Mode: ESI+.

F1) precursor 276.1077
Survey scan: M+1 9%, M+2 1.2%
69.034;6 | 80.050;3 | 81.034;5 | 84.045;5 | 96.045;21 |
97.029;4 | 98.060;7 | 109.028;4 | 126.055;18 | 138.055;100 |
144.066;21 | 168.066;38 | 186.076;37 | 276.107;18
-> Composition C11H18NO7+; not identified further. Eluted at 5.3 min.
Peak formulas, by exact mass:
- 69.034 C4H5O+
- 81.034 C5H5O+
- 84.045 C4H6NO+
- 96.045 C5H6NO+
- 97.029 C5H5O2+
- 98.060 C5H8NO+
- 126.055 C6H8NO2+
- 138.055 C7H8NO2+
- 144.066 C6H10NO3+
- 168.066 C8H10NO3+
- 186.076 C8H12NO4+ loss of C3H6O3
- 276.107 precursor

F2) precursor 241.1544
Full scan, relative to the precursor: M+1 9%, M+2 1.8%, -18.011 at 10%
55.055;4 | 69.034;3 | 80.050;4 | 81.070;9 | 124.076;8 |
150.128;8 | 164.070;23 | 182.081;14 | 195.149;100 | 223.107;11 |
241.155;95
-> Ion C12H21N2O3+, likely [M+H]+ of C12H20N2O3; structure open. Class: Carboxylic acids and derivatives. Eluted at 5.3 min.
Peak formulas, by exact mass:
- 80.050 C5H6N+
- 81.070 C6H9+
- 124.076 C7H10NO+
- 150.128 C10H16N+ loss of C2H5NO3
- 164.070 C9H10NO2+ loss of C3H11NO
- 182.081 C9H12NO3+ loss of C3H9N
- 195.149 C11H19N2O+ loss of CH2O2
- 241.155 precursor

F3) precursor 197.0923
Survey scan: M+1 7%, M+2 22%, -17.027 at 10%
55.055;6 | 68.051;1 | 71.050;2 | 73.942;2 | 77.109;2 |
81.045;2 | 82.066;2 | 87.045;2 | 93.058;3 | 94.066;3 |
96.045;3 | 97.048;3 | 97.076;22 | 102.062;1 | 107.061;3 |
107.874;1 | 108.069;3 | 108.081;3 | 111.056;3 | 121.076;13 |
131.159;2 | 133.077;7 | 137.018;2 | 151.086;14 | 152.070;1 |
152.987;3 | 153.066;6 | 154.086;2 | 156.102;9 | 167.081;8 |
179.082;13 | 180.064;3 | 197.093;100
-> Composition C9H13N2O3+; not identified further. Eluted at 5.3 min.
Peak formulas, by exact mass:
- 55.055 C4H7+
- 68.051 C4H6N+
- 71.050 C4H7O+
- 81.045 C4H5N2+
- 82.066 C5H8N+
- 87.045 C4H7O2+
- 93.058 C6H7N+•
- 94.066 C6H8N+
- 96.045 C5H6NO+
- 97.076 C5H9N2+
- 107.061 C6H7N2+ loss of C3H6O3
- 108.069 C6H8N2+•
- 108.081 C7H10N+ loss of C2H3NO3
- 111.056 C5H7N2O+ loss of C4H6O2
- 121.076 C7H9N2+ loss of C2H4O3
- 133.077 C8H9N2+ loss of CH2O2 + H2O
- 151.086 C8H11N2O+ loss of CH2O2
- 153.066 C7H9N2O2+ loss of C2H4O
- 154.086 C8H12NO2+ loss of HNCO
- 167.081 C8H11N2O2+ loss of CH2O
- 179.082 C9H11N2O2+ loss of H2O
- 197.093 precursor

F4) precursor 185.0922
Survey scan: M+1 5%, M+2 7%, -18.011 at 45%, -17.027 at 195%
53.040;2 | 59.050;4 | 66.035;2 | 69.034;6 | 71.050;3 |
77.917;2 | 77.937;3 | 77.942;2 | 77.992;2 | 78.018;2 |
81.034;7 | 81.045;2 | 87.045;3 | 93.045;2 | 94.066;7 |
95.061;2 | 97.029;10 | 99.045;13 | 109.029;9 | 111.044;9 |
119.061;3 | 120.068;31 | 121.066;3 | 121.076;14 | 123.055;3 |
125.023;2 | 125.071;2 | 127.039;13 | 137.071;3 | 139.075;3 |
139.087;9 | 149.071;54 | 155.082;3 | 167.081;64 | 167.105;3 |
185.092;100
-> Ion C8H13N2O3+, likely [M+H]+ of C8H12N2O3; structure open. Eluted at 5.4 min.
Peak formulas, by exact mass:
- 59.050 C3H7O+
- 69.034 C4H5O+
- 71.050 C4H7O+
- 81.034 C5H5O+
- 87.045 C4H7O2+ loss of C4H6N2O
- 94.066 C6H8N+ loss of C2H5NO3
- 97.029 C5H5O2+ loss of C3H8N2O
- 99.045 C5H7O2+ loss of C3H6N2O
- 109.029 C6H5O2+ loss of C2H8N2O
- 111.044 C6H7O2+ loss of C2H6N2O
- 119.061 C7H7N2+ loss of CH6O3
- 120.068 C7H8N2+•
- 121.076 C7H9N2+ loss of CH2O2 + H2O
- 123.055 C6H7N2O+ loss of C2H6O2
- 127.039 C6H7O3+ loss of C2H6N2
- 137.071 C7H9N2O+ loss of CH4O2
- 139.087 C7H11N2O+ loss of CH2O2
- 149.071 C8H9N2O+ loss of 2 H2O
- 155.082 C7H11N2O2+ loss of CH2O
- 167.081 C8H11N2O2+ loss of H2O
- 185.092 precursor

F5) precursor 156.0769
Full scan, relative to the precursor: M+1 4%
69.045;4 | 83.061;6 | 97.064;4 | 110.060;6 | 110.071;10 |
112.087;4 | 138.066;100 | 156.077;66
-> Ion C6H10N3O2+, likely [M+H]+ of C6H9N3O2; structure open. Eluted at 5.5 min.
Peak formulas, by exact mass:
- 69.045 C3H5N2+ loss of C3H5NO2
- 83.061 C4H7N2+ loss of C2H3NO2
- 110.071 C5H8N3+ loss of CH2O2
- 112.087 C5H10N3+ loss of CO2
- 138.066 C6H8N3O+ loss of H2O
- 156.077 precursor

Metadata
Organism or sample type: Homo sapiens
Acquired on: Thermo Q Exactive HF hybrid Orbitrap
Clinical group: peanut allergic
Material: feces
Sample: allergic infant: Allergic 8 yrs; chromatography: HILIC; SeQuant ZIC-pHILIC (150 x 2.1 mm,5um)
Title: Stool global metabolite levels in peanut allergy (Part 2)
